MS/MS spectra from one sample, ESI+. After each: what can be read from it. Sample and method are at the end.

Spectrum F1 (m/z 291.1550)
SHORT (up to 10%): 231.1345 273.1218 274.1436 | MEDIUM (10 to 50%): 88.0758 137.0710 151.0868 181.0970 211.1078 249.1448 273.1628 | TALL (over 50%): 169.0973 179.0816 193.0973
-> Likely formula C12H22N2O6 ([M+H]+, ion C12H23N2O6+). Confidence 0.96. Observed at 1.2 min.
Assigned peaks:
m/z 88.0758 C4H10NO+
m/z 137.0710 C7H9N2O+
m/z 151.0868 C8H11N2O+
m/z 169.0973 C8H13N2O2+
m/z 179.0816 C9H11N2O2+
m/z 181.0970 C9H13N2O2+
m/z 193.0973 C10H13N2O2+ (C2H10O4 lost)
m/z 211.1078 C10H15N2O3+ (C2H8O3 lost)
m/z 231.1345 C10H19N2O4+ (C2H4O2 lost)
m/z 249.1448 C10H21N2O5+ (C2H2O lost)

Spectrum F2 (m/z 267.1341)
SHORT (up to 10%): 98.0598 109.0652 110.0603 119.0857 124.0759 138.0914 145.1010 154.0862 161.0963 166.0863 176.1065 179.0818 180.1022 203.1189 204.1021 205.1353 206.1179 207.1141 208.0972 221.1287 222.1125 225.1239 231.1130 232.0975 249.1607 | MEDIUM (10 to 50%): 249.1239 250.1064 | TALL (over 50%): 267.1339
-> The ion is C13H19N2O4+. Confidence 0.99. Observed at 2.5 min.
Assigned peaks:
m/z 98.0598 C5H8NO+
m/z 109.0652 C7H9O+
m/z 110.0603 C6H8NO+
m/z 119.0857 C9H11+
m/z 124.0759 C7H10NO+
m/z 138.0914 C8H12NO+
m/z 145.1010 C11H13+
m/z 154.0862 C8H12NO2+
m/z 161.0963 C11H13O+
m/z 166.0863 C9H12NO2+
m/z 176.1065 C11H14NO+ (C2H5NO3 lost)
m/z 179.0818 C9H11N2O2+ (C4H8O2 lost)
m/z 180.1022 C10H14NO2+ (C3H5NO2 lost)
m/z 204.1021 C12H14NO2+ (CH5NO2 lost)
m/z 206.1179 C12H16NO2+ (CH3NO2 lost)
m/z 208.0972 C11H14NO3+ (C2H5NO lost)
m/z 221.1287 C12H17N2O2+ (CH2O2 lost)
m/z 222.1125 C12H16NO3+ (CH3NO lost)
m/z 225.1239 C11H17N2O3+ (C2H2O lost)
m/z 231.1130 C13H15N2O2+ (2 H2O lost)
m/z 232.0975 C13H14NO3+ (H2O + NH3 lost)
m/z 249.1239 C13H17N2O3+ (H2O lost)
m/z 250.1064 C13H16NO4+ (NH3 lost)
m/z 267.1339 C13H19N2O4+ precursor

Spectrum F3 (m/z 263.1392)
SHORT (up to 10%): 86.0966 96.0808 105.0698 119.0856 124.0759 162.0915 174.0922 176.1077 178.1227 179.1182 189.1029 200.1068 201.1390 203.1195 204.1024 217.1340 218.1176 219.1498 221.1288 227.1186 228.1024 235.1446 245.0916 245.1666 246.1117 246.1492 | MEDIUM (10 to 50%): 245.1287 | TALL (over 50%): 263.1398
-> The ion is C14H19N2O3+. Confidence 0.99. Observed at 2.6 min.
Assigned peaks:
m/z 105.0698 C8H9+
m/z 119.0856 C9H11+
m/z 124.0759 C7H10NO+
m/z 162.0915 C10H12NO+
m/z 176.1077 C11H14NO+ (C3H5NO2 lost)
m/z 178.1227 C11H16NO+ (C3H3NO2 lost)
m/z 189.1029 C11H13N2O+ (C3H6O2 lost)
m/z 200.1068 C13H14NO+ (CH5NO2 lost)
m/z 201.1390 C13H17N2+ (CH2O3 lost)
m/z 204.1024 C12H14NO2+ (C2H5NO lost)
m/z 217.1340 C13H17N2O+ (CH2O2 lost)
m/z 218.1176 C13H16NO2+ (CH3NO lost)
m/z 219.1498 C13H19N2O+ (CO2 lost)
m/z 221.1288 C12H17N2O2+ (C2H2O lost)
m/z 227.1186 C14H15N2O+ (2 H2O lost)
m/z 228.1024 C14H14NO2+ (H2O + NH3 lost)
m/z 235.1446 C13H19N2O2+ (CO lost)
m/z 245.1287 C14H17N2O2+ (H2O lost)
m/z 246.1117 C14H16NO3+ (NH3 lost)
m/z 263.1398 C14H19N2O3+ precursor

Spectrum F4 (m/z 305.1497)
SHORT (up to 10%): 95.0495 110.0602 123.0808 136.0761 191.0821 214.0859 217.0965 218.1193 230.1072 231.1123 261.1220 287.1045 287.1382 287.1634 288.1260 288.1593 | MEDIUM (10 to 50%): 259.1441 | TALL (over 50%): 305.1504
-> The ion is C16H21N2O4+. Confidence 1.00. Observed at 2.6 min.
Possible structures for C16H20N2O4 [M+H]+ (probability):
O=C1CC2OCC=C3CN4CCC5(C(=O)O)C(N1)C2C3CC45: 0.06
CCC1=C(C=C2NC(=O)C(CCC(=O)O)=C2C)NC(=O)C1C: 0.05
CCC1C(=O)NC(C=C2NC(=O)C(CCC(=O)O)=C2C)=C1C: 0.04
something else: 0.85
Assigned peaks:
m/z 259.1441 C15H19N2O2+ (CH2O2 lost)
m/z 287.1382 C16H19N2O3+ (H2O lost)
m/z 305.1504 C16H21N2O4+ precursor

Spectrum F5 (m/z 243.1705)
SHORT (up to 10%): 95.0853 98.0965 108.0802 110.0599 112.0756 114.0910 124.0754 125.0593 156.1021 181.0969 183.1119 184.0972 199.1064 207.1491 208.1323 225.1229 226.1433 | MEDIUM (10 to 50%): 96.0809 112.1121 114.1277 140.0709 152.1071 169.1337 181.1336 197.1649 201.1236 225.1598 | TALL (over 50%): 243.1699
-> The ion is C12H23N2O3+. Confidence 0.98. Observed at 1.2 min.
Assigned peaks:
m/z 95.0853 C7H11+
m/z 96.0809 C6H10N+
m/z 98.0965 C6H12N+
m/z 108.0802 C7H10N+
m/z 110.0599 C6H8NO+
m/z 112.0756 C6H10NO+
m/z 112.1121 C7H14N+
m/z 114.0910 C6H12NO+
m/z 114.1277 C7H16N+
m/z 124.0754 C7H10NO+
m/z 125.0593 C7H9O2+
m/z 140.0709 C7H10NO2+
m/z 152.1071 C9H14NO+ (C3H9NO2 lost)
m/z 156.1021 C8H14NO2+ (C4H9NO lost)
m/z 169.1337 C9H17N2O+ (C3H6O2 lost)
m/z 181.0969 C9H13N2O2+ (C3H10O lost)
m/z 181.1336 C10H17N2O+ (C2H6O2 lost)
m/z 183.1119 C9H15N2O2+ (C3H8O lost)
m/z 184.0972 C9H14NO3+ (C3H9N lost)
m/z 197.1649 C11H21N2O+ (CH2O2 lost)
m/z 201.1236 C9H17N2O3+ (C3H6 lost)
m/z 207.1491 C12H19N2O+ (2 H2O lost)
m/z 208.1323 C12H18NO2+ (H2O + NH3 lost)
m/z 225.1598 C12H21N2O2+ (H2O lost)
m/z 226.1433 C12H20NO3+ (NH3 lost)
m/z 243.1699 C12H23N2O3+ precursor

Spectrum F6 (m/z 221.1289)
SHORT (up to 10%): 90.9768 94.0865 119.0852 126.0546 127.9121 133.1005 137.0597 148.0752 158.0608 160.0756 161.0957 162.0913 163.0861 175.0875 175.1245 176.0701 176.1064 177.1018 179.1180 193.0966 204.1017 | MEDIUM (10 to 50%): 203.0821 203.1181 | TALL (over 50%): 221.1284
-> The ion is C12H17N2O2+. Confidence 0.99. Observed at 1.9 min.
Assigned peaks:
m/z 119.0852 C9H11+
m/z 126.0546 C6H8NO2+ (C6H9N lost)
m/z 133.1005 C10H13+ (C2H4N2O2 lost)
m/z 137.0597 C8H9O2+ (C4H8N2 lost)
m/z 148.0752 C9H10NO+ (C3H7NO lost)
m/z 158.0608 C10H8NO+ (C2H9NO lost)
m/z 160.0756 C10H10NO+ (C2H7NO lost)
m/z 161.0957 C11H13O+ (CH4N2O lost)
m/z 162.0913 C10H12NO+ (C2H5NO lost)
m/z 163.0861 C9H11N2O+ (C3H6O lost)
m/z 175.0875 C10H11N2O+ (C2H6O lost)
m/z 176.0701 C10H10NO2+ (C2H7N lost)
m/z 176.1064 C11H14NO+ (CH3NO lost)
m/z 177.1018 C10H13N2O+ (C2H4O lost)
m/z 179.1180 C10H15N2O+ (C2H2O lost)
m/z 193.0966 C10H13N2O2+ (C2H4 lost)
m/z 203.1181 C12H15N2O+ (H2O lost)
m/z 204.1017 C12H14NO2+ (NH3 lost)
m/z 221.1284 C12H17N2O2+ precursor

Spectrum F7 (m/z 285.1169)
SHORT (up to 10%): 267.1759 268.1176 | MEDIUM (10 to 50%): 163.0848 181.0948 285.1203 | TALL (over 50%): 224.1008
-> No annotation. Observed at 2.1 min.

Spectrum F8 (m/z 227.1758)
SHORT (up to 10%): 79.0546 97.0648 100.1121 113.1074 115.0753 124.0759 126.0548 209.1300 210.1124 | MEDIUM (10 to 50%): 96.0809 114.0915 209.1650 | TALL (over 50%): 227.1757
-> The ion is C12H23N2O2+. Confidence 0.99. Observed at 2.4 min.
Assigned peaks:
m/z 79.0546 C6H7+
m/z 96.0809 C6H10N+
m/z 100.1121 C6H14N+
m/z 113.1074 C6H13N2+
m/z 114.0915 C6H12NO+
m/z 115.0753 C6H11O2+
m/z 209.1650 C12H21N2O+ (H2O lost)
m/z 227.1757 C12H23N2O2+ precursor

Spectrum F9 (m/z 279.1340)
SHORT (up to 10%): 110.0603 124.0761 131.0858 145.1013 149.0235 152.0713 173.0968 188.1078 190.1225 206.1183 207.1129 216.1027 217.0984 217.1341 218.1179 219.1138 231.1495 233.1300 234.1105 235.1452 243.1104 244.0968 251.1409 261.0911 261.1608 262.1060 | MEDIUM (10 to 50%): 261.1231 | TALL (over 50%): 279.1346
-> The ion is C14H19N2O4+. Possibly formed in the source. Confidence 0.91. Observed at 2.5 min.
Assigned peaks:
m/z 110.0603 C6H8NO+
m/z 124.0761 C7H10NO+
m/z 131.0858 C10H11+
m/z 145.1013 C11H13+
m/z 149.0235 C8H5O3+
m/z 152.0713 C8H10NO2+
m/z 173.0968 C12H13O+
m/z 188.1078 C12H14NO+ (C2H5NO3 lost)
m/z 190.1225 C12H16NO+ (C2H3NO3 lost)
m/z 206.1183 C12H16NO2+ (C2H3NO2 lost)
m/z 207.1129 C11H15N2O2+ (C3H4O2 lost)
m/z 216.1027 C13H14NO2+ (CH5NO2 lost)
m/z 217.1341 C13H17N2O+ (CH2O3 lost)
m/z 218.1179 C13H16NO2+ (CH3NO2 lost)
m/z 219.1138 C12H15N2O2+ (C2H4O2 lost)
m/z 235.1452 C13H19N2O2+ (CO2 lost)
m/z 244.0968 C14H14NO3+ (H2O + NH3 lost)
m/z 261.1231 C14H17N2O3+ (H2O lost)
m/z 279.1346 C14H19N2O4+ precursor

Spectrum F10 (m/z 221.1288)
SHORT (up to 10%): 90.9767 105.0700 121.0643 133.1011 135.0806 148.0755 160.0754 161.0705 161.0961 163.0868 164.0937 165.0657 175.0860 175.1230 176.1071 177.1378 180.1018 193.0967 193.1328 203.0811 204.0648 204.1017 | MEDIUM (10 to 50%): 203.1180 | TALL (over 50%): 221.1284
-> The ion is C12H17N2O2+. Confidence 0.99. Observed at 2.4 min.
Assigned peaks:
m/z 133.1011 C10H13+ (C2H4N2O2 lost)
m/z 135.0806 C9H11O+ (C3H6N2O lost)
m/z 148.0755 C9H10NO+ (C3H7NO lost)
m/z 160.0754 C10H10NO+ (C2H7NO lost)
m/z 161.0705 C9H9N2O+ (C3H8O lost)
m/z 161.0961 C11H13O+ (CH4N2O lost)
m/z 163.0868 C9H11N2O+ (C3H6O lost)
m/z 165.0657 C8H9N2O2+ (C4H8 lost)
m/z 175.0860 C10H11N2O+ (C2H6O lost)
m/z 175.1230 C11H15N2+ (CH2O2 lost)
m/z 176.1071 C11H14NO+ (CH3NO lost)
m/z 177.1378 C11H17N2+ (CO2 lost)
m/z 193.0967 C10H13N2O2+ (C2H4 lost)
m/z 193.1328 C11H17N2O+ (CO lost)
m/z 203.1180 C12H15N2O+ (H2O lost)
m/z 204.1017 C12H14NO2+ (NH3 lost)
m/z 221.1284 C12H17N2O2+ precursor

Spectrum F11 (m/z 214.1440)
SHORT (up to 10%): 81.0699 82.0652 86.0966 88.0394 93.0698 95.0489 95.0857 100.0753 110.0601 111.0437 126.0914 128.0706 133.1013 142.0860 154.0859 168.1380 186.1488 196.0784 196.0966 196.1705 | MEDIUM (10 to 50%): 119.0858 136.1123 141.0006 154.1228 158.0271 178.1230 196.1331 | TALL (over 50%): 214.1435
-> The ion is C11H20NO3+. Confidence 1.00. Observed at 2.3 min.
Assigned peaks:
m/z 86.0966 C5H12N+
m/z 93.0698 C7H9+
m/z 95.0489 C6H7O+
m/z 119.0858 C9H11+ (C2H9NO3 lost)
m/z 128.0706 C6H10NO2+ (C5H10O lost)
m/z 133.1013 C10H13+ (CH7NO3 lost)
m/z 136.1123 C9H14N+ (C2H6O3 lost)
m/z 142.0860 C7H12NO2+ (C4H8O lost)
m/z 154.1228 C9H16NO+ (C2H4O2 lost)
m/z 168.1380 C10H18NO+ (CH2O2 lost)
m/z 178.1230 C11H16NO+ (2 H2O lost)
m/z 186.1488 C10H20NO2+ (CO lost)
m/z 196.1331 C11H18NO2+ (H2O lost)
m/z 214.1435 C11H20NO3+ precursor

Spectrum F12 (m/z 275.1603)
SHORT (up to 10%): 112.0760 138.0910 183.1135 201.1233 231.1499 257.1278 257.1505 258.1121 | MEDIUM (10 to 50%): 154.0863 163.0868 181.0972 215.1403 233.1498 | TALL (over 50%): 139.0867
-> The ion is C12H23N2O5+. Confidence 0.95. Observed at 1.8 min.
Assigned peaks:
m/z 139.0867 C7H11N2O+
m/z 154.0863 C8H12NO2+
m/z 163.0868 C9H11N2O+
m/z 181.0972 C9H13N2O2+ (C3H10O3 lost)
m/z 183.1135 C9H15N2O2+ (C3H8O3 lost)
m/z 201.1233 C9H17N2O3+ (C3H6O2 lost)
m/z 233.1498 C10H21N2O4+ (C2H2O lost)
m/z 257.1505 C12H21N2O4+ (H2O lost)

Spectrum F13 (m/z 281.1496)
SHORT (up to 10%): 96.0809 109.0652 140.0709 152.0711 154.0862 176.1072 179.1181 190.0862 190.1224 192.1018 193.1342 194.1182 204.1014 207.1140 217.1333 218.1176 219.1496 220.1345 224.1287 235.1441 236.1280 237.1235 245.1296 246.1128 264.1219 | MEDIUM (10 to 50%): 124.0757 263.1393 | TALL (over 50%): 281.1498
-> The ion is C14H21N2O4+. Confidence 0.96. Observed at 2.4 min.
Assigned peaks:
m/z 96.0809 C6H10N+
m/z 109.0652 C7H9O+
m/z 124.0757 C7H10NO+
m/z 140.0709 C7H10NO2+
m/z 154.0862 C8H12NO2+
m/z 176.1072 C11H14NO+
m/z 179.1181 C10H15N2O+
m/z 190.0862 C11H12NO2+ (C3H9NO2 lost)
m/z 192.1018 C11H14NO2+ (C3H7NO2 lost)
m/z 193.1342 C11H17N2O+ (C3H4O3 lost)
m/z 194.1182 C11H16NO2+ (C3H5NO2 lost)
m/z 217.1333 C13H17N2O+ (CH2O2 + H2O lost)
m/z 218.1176 C13H16NO2+ (CH5NO2 lost)
m/z 219.1496 C13H19N2O+ (CH2O3 lost)
m/z 224.1287 C12H18NO3+ (C2H3NO lost)
m/z 235.1441 C13H19N2O2+ (CH2O2 lost)
m/z 236.1280 C13H18NO3+ (CH3NO lost)
m/z 237.1235 C12H17N2O3+ (C2H4O lost)
m/z 245.1296 C14H17N2O2+ (2 H2O lost)
m/z 246.1128 C14H16NO3+ (H2O + NH3 lost)
m/z 263.1393 C14H19N2O3+ (H2O lost)
m/z 264.1219 C14H18NO4+ (NH3 lost)
m/z 281.1498 C14H21N2O4+ precursor

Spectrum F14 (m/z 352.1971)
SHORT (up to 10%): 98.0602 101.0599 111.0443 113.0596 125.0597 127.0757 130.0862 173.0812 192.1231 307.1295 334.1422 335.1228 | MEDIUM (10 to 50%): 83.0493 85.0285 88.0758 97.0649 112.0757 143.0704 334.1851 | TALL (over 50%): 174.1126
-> Best ion formula, uncertain: C15H30NO8+. Confidence 0.90. Observed at 2.3 min.
Assigned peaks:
m/z 83.0493 C5H7O+
m/z 85.0285 C4H5O2+
m/z 88.0758 C4H10NO+
m/z 97.0649 C6H9O+
m/z 111.0443 C6H7O2+
m/z 112.0757 C6H10NO+
m/z 113.0596 C6H9O2+
m/z 125.0597 C7H9O2+
m/z 130.0862 C6H12NO2+
m/z 143.0704 C7H11O3+
m/z 173.0812 C8H13O4+
m/z 174.1126 C8H16NO3+
m/z 192.1231 C8H18NO4+
m/z 334.1851 C15H28NO7+ (H2O lost)

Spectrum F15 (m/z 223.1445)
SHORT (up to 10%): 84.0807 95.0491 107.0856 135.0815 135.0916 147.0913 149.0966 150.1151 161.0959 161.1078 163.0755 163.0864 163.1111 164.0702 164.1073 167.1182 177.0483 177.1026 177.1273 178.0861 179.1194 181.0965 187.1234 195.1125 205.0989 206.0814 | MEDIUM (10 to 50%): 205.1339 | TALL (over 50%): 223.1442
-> The ion is C12H19N2O2+. Confidence 1.00. Observed at 2.6 min.
Assigned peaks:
m/z 135.0916 C8H11N2+ (C4H8O2 lost)
m/z 147.0913 C9H11N2+ (C3H8O2 lost)
m/z 150.1151 C9H14N2+•
m/z 161.0959 C11H13O+ (CH6N2O lost)
m/z 161.1078 C10H13N2+ (C2H6O2 lost)
m/z 163.0864 C9H11N2O+ (C3H8O lost)
m/z 164.0702 C9H10NO2+ (C3H9N lost)
m/z 164.1073 C10H14NO+ (C2H5NO lost)
m/z 167.1182 C9H15N2O+ (C3H4O lost)
m/z 177.1026 C10H13N2O+ (C2H6O lost)
m/z 178.0861 C10H12NO2+ (C2H7N lost)
m/z 181.0965 C9H13N2O2+ (C3H6 lost)
m/z 187.1234 C12H15N2+ (2 H2O lost)
m/z 195.1125 C10H15N2O2+ (C2H4 lost)
m/z 205.1339 C12H17N2O+ (H2O lost)
m/z 223.1442 C12H19N2O2+ precursor

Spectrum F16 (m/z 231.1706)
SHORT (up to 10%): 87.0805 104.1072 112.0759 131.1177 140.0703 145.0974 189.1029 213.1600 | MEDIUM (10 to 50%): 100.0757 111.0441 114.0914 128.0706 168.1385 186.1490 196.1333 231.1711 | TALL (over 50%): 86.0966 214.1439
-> The ion is C11H23N2O3+. Class: Fatty Acyls. Confidence 1.00. Observed at 2.2 min.
Assigned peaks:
m/z 86.0966 C5H12N+
m/z 87.0805 C5H11O+
m/z 100.0757 C5H10NO+
m/z 104.1072 C5H14NO+
m/z 111.0441 C6H7O2+
m/z 112.0759 C6H10NO+
m/z 114.0914 C6H12NO+
m/z 128.0706 C6H10NO2+
m/z 145.0974 C6H13N2O2+ (C5H10O lost)
m/z 168.1385 C10H18NO+ (CH5NO2 lost)
m/z 186.1490 C10H20NO2+ (CH3NO lost)
m/z 196.1333 C11H18NO2+ (H2O + NH3 lost)
m/z 213.1600 C11H21N2O2+ (H2O lost)
m/z 214.1439 C11H20NO3+ (NH3 lost)
m/z 231.1711 C11H23N2O3+ precursor

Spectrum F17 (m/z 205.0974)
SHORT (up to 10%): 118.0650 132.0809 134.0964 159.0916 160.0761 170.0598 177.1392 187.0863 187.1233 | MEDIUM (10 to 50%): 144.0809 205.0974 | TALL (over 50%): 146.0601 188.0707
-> Putatively Tryptophan (C11H12N2O2, [M+H]+): NC(Cc1c[nH]c2ccccc12)C(=O)O Could also be O=C(O)CNCc1c[nH]c2ccccc12. Class: Indoles and derivatives. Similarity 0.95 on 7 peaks. Observed at 2.6 min.
Assigned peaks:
m/z 118.0650 C8H8N+ (C3H5NO2 lost)
m/z 132.0809 C9H10N+ (C2H3NO2 lost)
m/z 144.0809 C10H10N+ (CH3NO2 lost)
m/z 146.0601 C9H8NO+ (C2H5NO lost)
m/z 159.0916 C10H11N2+ (CH2O2 lost)
m/z 160.0761 C10H10NO+ (CH3NO lost)
m/z 170.0598 C11H8NO+ (H2O + NH3 lost)
m/z 188.0707 C11H10NO2+ (NH3 lost)
m/z 205.0974 C11H13N2O2+ precursor

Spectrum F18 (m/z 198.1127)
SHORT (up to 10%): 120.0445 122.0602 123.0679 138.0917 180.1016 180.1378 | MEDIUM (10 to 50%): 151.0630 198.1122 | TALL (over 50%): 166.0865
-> Likely formula C10H15NO3 ([M+H]+, ion C10H16NO3+). Confidence 0.98. Observed at 2.0 min.
Assigned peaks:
m/z 120.0445 C7H6NO+ (C3H10O2 lost)
m/z 151.0630 C8H9NO2+•
m/z 166.0865 C9H12NO2+ (CH4O lost)
m/z 198.1122 C10H16NO3+ precursor

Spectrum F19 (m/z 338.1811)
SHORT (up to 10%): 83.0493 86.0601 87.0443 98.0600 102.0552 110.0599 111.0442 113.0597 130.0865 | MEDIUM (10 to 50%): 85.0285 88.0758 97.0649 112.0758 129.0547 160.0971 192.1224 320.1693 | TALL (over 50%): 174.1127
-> The ion is C14H28NO8+. Class: Organooxygen compounds. Confidence 0.99. Observed at 1.0 min.
Assigned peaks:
m/z 83.0493 C5H7O+
m/z 85.0285 C4H5O2+
m/z 87.0443 C4H7O2+
m/z 88.0758 C4H10NO+
m/z 97.0649 C6H9O+
m/z 112.0758 C6H10NO+
m/z 113.0597 C6H9O2+
m/z 129.0547 C6H9O3+
m/z 160.0971 C7H14NO3+
m/z 174.1127 C8H16NO3+
m/z 192.1224 C8H18NO4+
m/z 320.1693 C14H26NO7+ (H2O lost)

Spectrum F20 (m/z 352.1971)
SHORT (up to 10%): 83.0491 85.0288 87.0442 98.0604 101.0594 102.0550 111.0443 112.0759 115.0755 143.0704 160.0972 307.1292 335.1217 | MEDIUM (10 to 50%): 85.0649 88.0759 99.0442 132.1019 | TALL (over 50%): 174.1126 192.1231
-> Likely formula C15H29NO8 ([M+H]+, ion C15H30NO8+). Class: Organooxygen compounds. Confidence 0.92. Observed at 1.9 min.
Possible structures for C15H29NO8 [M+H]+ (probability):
COC1COC(OC2C(C)OC(O)C(O)C2N(C)C)C(OC)C1O: 0.09
COC1C(O)C(C)OC(OC2C(C)OC(O)C(O)C2N(C)C)C1O (in silico): 0.06
COC1C(OC2C(O)OC(C)C(O)C2N(C)C)OC(C)C(O)C1O (in silico): 0.03
something else: 0.82
Assigned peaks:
m/z 83.0491 C5H7O+
m/z 85.0288 C4H5O2+
m/z 85.0649 C5H9O+
m/z 88.0759 C4H10NO+
m/z 99.0442 C5H7O2+
m/z 102.0550 C4H8NO2+
m/z 115.0755 C6H11O2+
m/z 132.1019 C6H14NO2+
m/z 174.1126 C8H16NO3+
m/z 192.1231 C8H18NO4+

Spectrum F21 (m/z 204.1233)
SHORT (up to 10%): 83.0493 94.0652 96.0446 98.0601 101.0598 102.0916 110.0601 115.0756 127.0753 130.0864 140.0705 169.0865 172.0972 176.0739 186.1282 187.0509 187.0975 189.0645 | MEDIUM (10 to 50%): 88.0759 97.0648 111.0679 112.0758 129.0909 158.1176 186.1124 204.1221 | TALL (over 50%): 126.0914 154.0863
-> The ion is C9H18NO4+. Confidence 1.00. Observed at 2.4 min.
Assigned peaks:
m/z 83.0493 C5H7O+
m/z 88.0759 C4H10NO+
m/z 96.0446 C5H6NO+
m/z 97.0648 C6H9O+
m/z 98.0601 C5H8NO+
m/z 110.0601 C6H8NO+ (C3H10O3 lost)
m/z 112.0758 C6H10NO+ (C3H8O3 lost)
m/z 115.0756 C6H11O2+ (C3H7NO2 lost)
m/z 126.0914 C7H12NO+ (C2H6O3 lost)
m/z 127.0753 C7H11O2+ (C2H7NO2 lost)
m/z 129.0909 C7H13O2+ (C2H5NO2 lost)
m/z 130.0864 C6H12NO2+ (C3H6O2 lost)
m/z 154.0863 C8H12NO2+ (CH6O2 lost)
m/z 158.1176 C8H16NO2+ (CH2O2 lost)
m/z 172.0972 C8H14NO3+ (CH4O lost)
m/z 186.1124 C9H16NO3+ (H2O lost)
m/z 204.1221 C9H18NO4+ precursor

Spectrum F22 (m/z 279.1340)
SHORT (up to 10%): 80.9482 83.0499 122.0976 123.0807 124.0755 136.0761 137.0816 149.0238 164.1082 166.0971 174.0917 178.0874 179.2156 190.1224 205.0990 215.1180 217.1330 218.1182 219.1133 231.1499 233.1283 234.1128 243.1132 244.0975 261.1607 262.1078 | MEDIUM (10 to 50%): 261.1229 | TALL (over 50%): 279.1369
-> No annotation. Observed at 2.2 min.

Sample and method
Source given for the study: environmental samples
Instrument: Q Exactive
Method: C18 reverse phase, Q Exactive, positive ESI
Extract: solid phase extraction (PPL), methanol
Material: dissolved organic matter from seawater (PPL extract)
Study: Lab ETNP 2017 and 2018
